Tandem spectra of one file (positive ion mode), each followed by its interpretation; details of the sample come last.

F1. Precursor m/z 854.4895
85.029;5 = C4H5O2+
85.065;7 = C5H9O+
97.029;6 = C5H5O2+
113.060;16 = C6H9O2+
127.039;10 = C6H7O3+
127.076;23 = C7H11O2+
131.070;30 = C6H11O3+
145.050;12 = C6H9O4+
155.070;100 = C8H11O3+
173.081;64 = C8H13O4+
187.061;4
191.091;28 = C8H15O5+
203.179;4 = C15H23+
299.112;15 = C14H19O7+
317.123;12 = C14H21O8+
335.134;11 = C14H23O9+
439.321;5 = C29H43O3+
457.331;7 = C29H45O4+
Assignment: Likely formula C44H68O15 ([M+NH4]+, ion C44H72NO15+). Eluted at 368 s.

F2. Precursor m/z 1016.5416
85.029;6 = C4H5O2+
85.065;11 = C5H9O+
97.029;6 = C5H5O2+
113.060;15 = C6H9O2+
127.039;10 = C6H7O3+
127.075;26 = C7H11O2+
131.070;34 = C6H11O3+
145.050;14 = C6H9O4+
155.070;100 = C8H11O3+
173.081;60 = C8H13O4+
191.091;28 = C8H15O5+
203.179;10 = C15H23+
299.113;15 = C14H19O7+
317.123;12 = C14H21O8+
335.133;12 = C14H23O9+
411.325;8 = C28H43O2+
439.320;12 = C29H43O3+
457.331;19 = C29H45O4+
Assignment: Likely formula C50H78O20 ([M+NH4]+, ion C50H82NO20+). Eluted at 369 s.

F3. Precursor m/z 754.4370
85.029;20 = C4H5O2+
105.019;12 = C3H5O4+
127.039;31 = C6H7O3+
145.049;16 = C6H9O4+
175.148;12 = C13H19+
177.164;20 = C13H21+
187.148;27 = C14H19+
189.164;14 = C14H21+
201.164;18 = C15H21+
203.180;32 = C15H23+
205.159;100 = C14H21O+
219.174;13 = C15H23O+
407.331;62 = C29H43O+
409.347;14 = C29H45O+
425.341;17 = C29H45O2+
435.327;19 = C30H43O2+
443.352;18 = C29H47O3+
453.336;92 = C30H45O3+
Assignment: Likely formula C39H60O13 ([M+NH4]+, ion C39H64NO13+). Eluted at 367 s.

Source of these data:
Source: Symphyotrichum dumosum
Instrument: Orbitrap Fusion
Study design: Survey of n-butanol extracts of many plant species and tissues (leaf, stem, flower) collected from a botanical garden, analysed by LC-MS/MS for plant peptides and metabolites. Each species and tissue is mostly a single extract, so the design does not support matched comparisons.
Setting: botanical garden, adult live plants
Material: leaf
Dataset: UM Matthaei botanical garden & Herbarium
